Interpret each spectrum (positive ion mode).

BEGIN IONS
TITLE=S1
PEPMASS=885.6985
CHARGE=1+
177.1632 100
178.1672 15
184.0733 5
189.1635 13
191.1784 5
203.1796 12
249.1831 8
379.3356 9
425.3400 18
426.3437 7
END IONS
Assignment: The ion is C58H93O6+. Eluted at 412 s.
Annotated peaks: 177.1632: C13H21+ | 189.1635: C14H21+ | 191.1784: C14H23+ | 203.1796: C15H23+ | 249.1831: C16H25O2+ | 379.3356: C28H43+ | 425.3400: C29H45O2+

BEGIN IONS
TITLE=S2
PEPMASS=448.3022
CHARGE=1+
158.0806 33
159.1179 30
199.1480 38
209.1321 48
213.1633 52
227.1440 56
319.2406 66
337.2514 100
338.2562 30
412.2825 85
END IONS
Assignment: [M+H-H2O]+ of glycocholic acid (C26H43NO6); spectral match. C(=O)(CCC(C)C1CCC2C3C(O)CC4CC(O)CCC4(C)C3CC(O)C12C)NCC(=O)O. Class: Steroids and steroid derivatives. Eluted at 241 s.
Annotated peaks: 158.0806: C7H12NO3+ from *C(C)CCC(=O)NCC(=O)O | 199.1480: C15H19+ | 209.1321: C16H17+ | 213.1633: C16H21+ | 227.1440: C16H19O+ | 319.2406: C24H31+ | 337.2514: C24H33O+ | 412.2825: C26H38NO3+ (2 H2O lost)

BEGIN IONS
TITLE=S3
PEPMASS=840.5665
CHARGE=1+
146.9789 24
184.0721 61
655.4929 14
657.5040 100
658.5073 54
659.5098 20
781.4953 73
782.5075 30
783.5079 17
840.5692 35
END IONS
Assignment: C44H84NNaO10P+; most likely C44H84NO10P as [M+Na]+. No structure assigned. Likely class: Glycerophospholipids. Eluted at 487 s.
Annotated peaks: 781.4953: C41H75NaO10P+ (C3H9N lost) | 783.5079: C41H77NaO10P+ (C3H7N lost) | 840.5692: C44H84NNaO10P+ (precursor)

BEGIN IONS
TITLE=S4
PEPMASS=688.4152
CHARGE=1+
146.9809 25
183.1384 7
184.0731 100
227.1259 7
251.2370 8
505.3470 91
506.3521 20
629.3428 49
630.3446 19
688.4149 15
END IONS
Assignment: The ion is C33H64NNaO10P+. Likely class: Glycerophospholipids. Eluted at 388 s.
Annotated peaks: 146.9809: C2H5NaO4P+ | 183.1384: C11H19O2+ | 251.2370: C17H31O+ | 629.3428: C30H55NaO10P+ (C3H9N lost) | 688.4149: C33H64NNaO10P+ (precursor)

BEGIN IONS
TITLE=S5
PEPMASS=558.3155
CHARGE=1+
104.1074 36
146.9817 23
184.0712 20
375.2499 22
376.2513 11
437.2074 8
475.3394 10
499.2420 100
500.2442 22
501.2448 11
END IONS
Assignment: Lipid PC 18:1 (C26H50NO8P, [M+Na]+); chains and positions are not fixed. Eluted at 295 s.
Annotated peaks: 104.1074: C5H14NO+ | 146.9817: C2H5NaO4P+ | 499.2420: C23H41NaO8P+ (C3H9N lost)

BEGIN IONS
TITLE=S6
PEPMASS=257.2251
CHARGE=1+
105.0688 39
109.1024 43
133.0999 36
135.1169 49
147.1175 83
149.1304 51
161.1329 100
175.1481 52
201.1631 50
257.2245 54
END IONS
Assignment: The ion is C19H29+. Eluted at 334 s.
Annotated peaks: 105.0688: C8H9+ | 109.1024: C8H13+ | 133.0999: C10H13+ | 135.1169: C10H15+ | 147.1175: C11H15+ | 149.1304: C11H17+ | 161.1329: C12H17+ (C7H12 lost) | 175.1481: C13H19+ (C6H10 lost) | 201.1631: C15H21+ (C4H8 lost) | 257.2245: C19H29+ (precursor)
Chance of each structure: Androstane-3,17-diol, CC12CCC3C(CCC4CC(O)CCC43C)C1CCC2O as [M+H-2H2O]+ (16%) | CC12CCCC1C1CC=C3CC(O)CCC3(C)C1CC2 as [M+H-H2O]+ (9%) | CC12CCCC=C1CCC1C2CCC2(C)C(O)CCC12 as [M+H-H2O]+ (9%) | not listed (66%)

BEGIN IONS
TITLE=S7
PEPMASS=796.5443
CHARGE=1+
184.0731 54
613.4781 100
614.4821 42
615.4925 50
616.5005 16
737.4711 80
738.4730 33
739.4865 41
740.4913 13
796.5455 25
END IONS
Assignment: The ion is C42H80NNaO9P+. Likely class: Glycerophospholipids. Eluted at 516 s.
Annotated peaks: 737.4711: C39H71NaO9P+ (C3H9N lost) | 739.4865: C39H73NaO9P+ (C3H7N lost)

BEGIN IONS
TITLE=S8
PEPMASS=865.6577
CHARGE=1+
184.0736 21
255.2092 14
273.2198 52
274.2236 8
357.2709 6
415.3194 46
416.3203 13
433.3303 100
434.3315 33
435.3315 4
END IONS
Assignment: The ion is C54H89O8+. Eluted at 377 s.
Annotated peaks: 255.2092: C19H27+ | 273.2198: C19H29O+ | 415.3194: C27H43O3+ | 433.3303: C27H45O4+ | 435.3315: C23H47O7+

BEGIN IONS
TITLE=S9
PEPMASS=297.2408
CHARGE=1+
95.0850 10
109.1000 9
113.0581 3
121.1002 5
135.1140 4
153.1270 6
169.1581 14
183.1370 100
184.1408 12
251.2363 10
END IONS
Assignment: The ion is C18H33O3+. Eluted at 388 s.
Annotated peaks: 95.0850: C7H11+ | 109.1000: C8H13+ | 121.1002: C9H13+ | 153.1270: C10H17O+ | 169.1581: C11H21O+ | 183.1370: C11H19O2+ | 251.2363: C17H31O+ (CH2O2 lost)

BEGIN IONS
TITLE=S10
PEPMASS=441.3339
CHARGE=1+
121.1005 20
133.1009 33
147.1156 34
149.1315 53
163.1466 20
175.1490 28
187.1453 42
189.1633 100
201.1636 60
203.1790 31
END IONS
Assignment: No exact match. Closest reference: Oleanolic acid, CC1(C)CCC2(C(=O)O)CCC3(C)C(=CCC4C5(C)CCC(O)C(C)(C)C5CCC43C)C2C1 ([M+H-H2O]+ 439.3571), shifted by +1.9793 (+O -CH2). That gives C29H45O3+. Treat the relationship as a lead only. Eluted at 433 s.
Annotated peaks: 121.1005: C9H13+ | 133.1009: C10H13+ | 147.1156: C11H15+ | 149.1315: C11H17+ | 163.1466: C12H19+ | 175.1490: C13H19+ | 189.1633: C14H21+ | 201.1636: C15H21+ | 203.1790: C15H23+

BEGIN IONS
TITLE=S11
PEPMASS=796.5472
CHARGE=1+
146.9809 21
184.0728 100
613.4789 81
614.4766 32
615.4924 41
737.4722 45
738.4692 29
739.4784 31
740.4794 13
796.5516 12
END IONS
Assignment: The ion is C42H80NNaO9P+. Likely class: Glycerophospholipids. Eluted at 547 s.
Annotated peaks: 146.9809: C2H5NaO4P+ | 737.4722: C39H71NaO9P+ (C3H9N lost) | 738.4692: C38H70NNaO9P+ (C4H10 lost) | 796.5516: C42H80NNaO9P+ (precursor)

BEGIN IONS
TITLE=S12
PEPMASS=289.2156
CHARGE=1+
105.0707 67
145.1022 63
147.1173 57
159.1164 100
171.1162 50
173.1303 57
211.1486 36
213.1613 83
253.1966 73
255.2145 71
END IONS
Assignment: The ion is C19H29O2+. Likely class: Steroids and steroid derivatives. Eluted at 272 s.
Annotated peaks: 105.0707: C8H9+ | 145.1022: C11H13+ | 147.1173: C11H15+ | 159.1164: C12H15+ | 171.1162: C13H15+ | 173.1303: C13H17+ | 211.1486: C16H19+ (C3H10O2 lost) | 213.1613: C16H21+ (C3H8O2 lost) | 253.1966: C19H25+ (2 H2O lost)
Chance of each structure for C19H30O3 [M+H-H2O]+: CC12CCC3C(CCC4CC(OO)CCC43C)C1CCC2=O (10%) | not listed (90%)

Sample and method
Source given for the study: animalia
Mass spectrometer: maXis
Preparation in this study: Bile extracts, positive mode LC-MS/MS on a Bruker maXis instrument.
Method: positive mode LC-MS/MS, maXis
Material: bile
Dataset: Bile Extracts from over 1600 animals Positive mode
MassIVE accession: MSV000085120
